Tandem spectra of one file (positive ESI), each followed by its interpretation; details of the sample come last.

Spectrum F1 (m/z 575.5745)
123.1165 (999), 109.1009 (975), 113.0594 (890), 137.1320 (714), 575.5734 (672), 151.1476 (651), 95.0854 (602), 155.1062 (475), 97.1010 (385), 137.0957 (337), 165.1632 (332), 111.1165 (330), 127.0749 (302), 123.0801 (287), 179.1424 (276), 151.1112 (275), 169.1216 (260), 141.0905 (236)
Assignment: Best ion formula, uncertain: C39H75O2+. Eluted at 3847 s.
Fragment ions: 95.0854 = C7H11+; 97.1010 = C7H13+; 109.1009 = C8H13+; 111.1165 = C8H15+; 113.0594 = C6H9O2+; 123.0801 = C8H11O+; 123.1165 = C9H15+; 127.0749 = C7H11O2+; 137.0957 = C9H13O+; 137.1320 = C10H17+; 141.0905 = C8H13O2+; 151.1112 = C10H15O+; 151.1476 = C11H19+; 155.1062 = C9H15O2+; 165.1632 = C12H21+; 169.1216 = C10H17O2+; 179.1424 = C12H19O+; 575.5734 = C39H75O2+ (precursor)

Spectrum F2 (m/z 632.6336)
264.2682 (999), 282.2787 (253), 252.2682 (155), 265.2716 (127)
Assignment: Cer 18:1;O2/24:0, C42H83NO3, [M+H-H2O]+; ceramide by its class-specific fragments. Double-bond positions are not determined. Eluted at 3910 s.
Fragment ions: 252.2682 = C17H34N+; 264.2682 = C18H34N+; 282.2787 = C18H36NO+

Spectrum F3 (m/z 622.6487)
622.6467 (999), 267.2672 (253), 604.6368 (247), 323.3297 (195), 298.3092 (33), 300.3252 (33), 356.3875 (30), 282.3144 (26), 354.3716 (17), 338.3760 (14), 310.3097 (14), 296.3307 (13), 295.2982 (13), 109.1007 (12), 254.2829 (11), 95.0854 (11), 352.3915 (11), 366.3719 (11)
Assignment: Ion C41H84NO2+, likely [M+H]+ of C41H83NO2; structure open. Eluted at 3991 s.
Fragment ions: 95.0854 = C7H11+; 109.1007 = C8H13+; 254.2829 = C17H36N+; 267.2672 = C18H35O+; 282.3144 = C19H40N+; 295.2982 = C20H39O+; 296.3307 = C20H42N+; 298.3092 = C19H40NO+; 300.3252 = C19H42NO+; 310.3097 = C20H40NO+; 323.3297 = C22H43O+; 338.3760 = C23H48N+; 352.3915 = C24H50N+; 354.3716 = C23H48NO+; 356.3875 = C23H50NO+; 366.3719 = C24H48NO+; 604.6368 = C41H82NO+; 622.6467 = C41H84NO2+ (precursor)

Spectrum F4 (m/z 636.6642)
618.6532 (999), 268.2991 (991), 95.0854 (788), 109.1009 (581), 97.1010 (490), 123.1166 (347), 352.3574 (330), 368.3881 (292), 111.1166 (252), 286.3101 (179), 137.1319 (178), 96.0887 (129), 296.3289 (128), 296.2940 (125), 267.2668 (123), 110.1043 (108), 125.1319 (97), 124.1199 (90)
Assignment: The ion is C42H86NO2+. Eluted at 3994 s.
Fragment ions: 95.0854 = C7H11+; 97.1010 = C7H13+; 109.1009 = C8H13+; 111.1166 = C8H15+; 123.1166 = C9H15+; 125.1319 = C9H17+; 137.1319 = C10H17+; 267.2668 = C18H35O+; 268.2991 = C18H38N+; 286.3101 = C18H40NO+; 296.2940 = C19H38NO+; 296.3289 = C20H42N+; 352.3574 = C23H46NO+; 368.3881 = C24H50NO+; 618.6532 = C42H84NO+

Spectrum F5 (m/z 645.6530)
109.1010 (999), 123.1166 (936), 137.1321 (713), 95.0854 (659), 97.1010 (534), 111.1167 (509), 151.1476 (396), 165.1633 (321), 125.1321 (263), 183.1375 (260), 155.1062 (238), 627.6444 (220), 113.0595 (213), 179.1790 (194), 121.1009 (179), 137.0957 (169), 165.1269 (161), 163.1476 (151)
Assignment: Best ion formula, uncertain: C44H85O2+. Eluted at 4012 s.
Fragment ions: 95.0854 = C7H11+; 97.1010 = C7H13+; 109.1010 = C8H13+; 111.1167 = C8H15+; 113.0595 = C6H9O2+; 121.1009 = C9H13+; 123.1166 = C9H15+; 125.1321 = C9H17+; 137.0957 = C9H13O+; 137.1321 = C10H17+; 151.1476 = C11H19+; 155.1062 = C9H15O2+; 163.1476 = C12H19+; 165.1269 = C11H17O+; 165.1633 = C12H21+; 179.1790 = C13H23+; 183.1375 = C11H19O2+; 627.6444 = C44H83O+

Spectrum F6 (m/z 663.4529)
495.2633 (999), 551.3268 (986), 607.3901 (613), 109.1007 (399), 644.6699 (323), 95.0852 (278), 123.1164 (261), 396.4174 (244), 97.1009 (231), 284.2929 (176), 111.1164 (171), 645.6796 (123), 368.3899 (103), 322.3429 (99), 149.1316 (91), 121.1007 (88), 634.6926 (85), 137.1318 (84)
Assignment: Ion C42H64O4P+, likely [M+H]+ of C42H63O4P; structure open. Eluted at 4044 s.
Candidates for C42H63O4P [M+H]+, with the chance of each: Tris(2,4-di-tert-butylphenyl)phosphate, CC(C)(C)c1ccc(OP(=O)(Oc2ccc(C(C)(C)C)cc2C(C)(C)C)Oc2ccc(C(C)(C)C)cc2C(C)(C)C)c(C(C)(C)C)c1, p=0.11; not listed, p=0.89
Fragment ions: 95.0852 = C7H11+; 97.1009 = C7H13+; 109.1007 = C8H13+; 111.1164 = C8H15+; 121.1007 = C9H13+; 123.1164 = C9H15+; 137.1318 = C10H17+; 149.1316 = C11H17+; 495.2633 = C30H40O4P+; 551.3268 = C34H48O4P+; 607.3901 = C38H56O4P+

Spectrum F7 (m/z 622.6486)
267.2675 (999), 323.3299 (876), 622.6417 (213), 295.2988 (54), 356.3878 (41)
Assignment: Best ion formula, uncertain: C41H84NO2+. Eluted at 4051 s.
Fragment ions: 267.2675 = C18H35O+; 295.2988 = C20H39O+; 323.3299 = C22H43O+; 356.3878 = C23H50NO+; 622.6417 = C41H84NO2+ (precursor)

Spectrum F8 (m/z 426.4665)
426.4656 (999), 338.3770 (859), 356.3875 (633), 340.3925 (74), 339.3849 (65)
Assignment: The ion is C28H60NO+. Class: Organonitrogen compounds. Eluted at 4058 s.
Fragment ions: 338.3770 = C23H48N+; 340.3925 = C23H50N+; 356.3875 = C23H50NO+; 426.4656 = C28H60NO+ (precursor)

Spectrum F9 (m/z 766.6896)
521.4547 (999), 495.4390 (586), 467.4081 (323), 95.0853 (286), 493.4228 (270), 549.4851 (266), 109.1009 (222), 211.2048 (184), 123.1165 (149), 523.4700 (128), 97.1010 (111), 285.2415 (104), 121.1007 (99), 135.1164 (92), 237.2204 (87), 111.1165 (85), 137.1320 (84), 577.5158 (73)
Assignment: triacylglycerol; TG 44:1; C47H88O6; [M+NH4]+. Eluted at 4099 s.
Fragment ions: 95.0853 = C7H11+; 97.1010 = C7H13+; 109.1009 = C8H13+; 111.1165 = C8H15+; 121.1007 = C9H13+; 123.1165 = C9H15+; 135.1164 = C10H15+; 137.1320 = C10H17+; 211.2048 = C14H27O+; 237.2204 = C16H29O+; 285.2415 = C17H33O3+; 467.4081 = C29H55O4+; 493.4228 = C31H57O4+; 495.4390 = C31H59O4+; 521.4547 = C33H61O4+; 523.4700 = C33H63O4+; 549.4851 = C35H65O4+; 577.5158 = C37H69O4+

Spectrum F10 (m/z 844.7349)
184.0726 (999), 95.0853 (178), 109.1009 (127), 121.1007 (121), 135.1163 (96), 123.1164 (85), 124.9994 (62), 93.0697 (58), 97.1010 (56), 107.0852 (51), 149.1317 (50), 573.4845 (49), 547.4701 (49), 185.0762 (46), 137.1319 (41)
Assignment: C53H94O6, seen as [M+NH4]+: TG 50:4. Compound class: triacylglycerol. Eluted at 4126 s.
Fragment ions: 93.0697 = C7H9+; 95.0853 = C7H11+; 97.1010 = C7H13+; 107.0852 = C8H11+; 109.1009 = C8H13+; 121.1007 = C9H13+; 123.1164 = C9H15+; 135.1163 = C10H15+; 137.1319 = C10H17+; 149.1317 = C11H17+; 184.0726 = C9H12O4+•; 547.4701 = C35H63O4+; 573.4845 = C37H65O4+

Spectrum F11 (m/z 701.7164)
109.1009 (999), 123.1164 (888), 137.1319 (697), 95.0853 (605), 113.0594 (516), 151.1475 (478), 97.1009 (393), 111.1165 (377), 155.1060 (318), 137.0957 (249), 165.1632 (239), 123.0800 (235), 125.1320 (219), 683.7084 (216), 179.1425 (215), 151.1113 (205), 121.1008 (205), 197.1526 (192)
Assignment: The ion is best explained as C48H93O2+. Eluted at 4127 s.
Fragment ions: 95.0853 = C7H11+; 97.1009 = C7H13+; 109.1009 = C8H13+; 111.1165 = C8H15+; 113.0594 = C6H9O2+; 121.1008 = C9H13+; 123.0800 = C8H11O+; 123.1164 = C9H15+; 125.1320 = C9H17+; 137.0957 = C9H13O+; 137.1319 = C10H17+; 151.1113 = C10H15O+; 151.1475 = C11H19+; 155.1060 = C9H15O2+; 165.1632 = C12H21+; 179.1425 = C12H19O+; 197.1526 = C12H21O2+; 683.7084 = C48H91O+

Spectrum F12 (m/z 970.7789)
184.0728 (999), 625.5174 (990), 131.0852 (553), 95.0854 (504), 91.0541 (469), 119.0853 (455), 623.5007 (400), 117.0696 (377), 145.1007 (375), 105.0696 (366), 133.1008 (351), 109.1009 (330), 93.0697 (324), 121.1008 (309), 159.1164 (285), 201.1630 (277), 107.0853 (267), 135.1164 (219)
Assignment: [M+NH4]+ of TG 60:11, C63H100O6 (rule-based lipid annotation). Eluted at 4133 s.
Fragment ions: 91.0541 = C7H7+; 93.0697 = C7H9+; 95.0854 = C7H11+; 105.0696 = C8H9+; 107.0853 = C8H11+; 109.1009 = C8H13+; 117.0696 = C9H9+; 119.0853 = C9H11+; 121.1008 = C9H13+; 131.0852 = C10H11+; 133.1008 = C10H13+; 135.1164 = C10H15+; 145.1007 = C11H13+; 159.1164 = C12H15+; 201.1630 = C15H21+; 623.5007 = C41H67O4+; 625.5174 = C41H69O4+

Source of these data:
Organism or sample type: Homo sapiens
Mass spectrometer: LTQ Orbitrap Velos
Time: 12 h
Treatment: icMERS-CoV infection
Material: primary lung fibroblasts
Method: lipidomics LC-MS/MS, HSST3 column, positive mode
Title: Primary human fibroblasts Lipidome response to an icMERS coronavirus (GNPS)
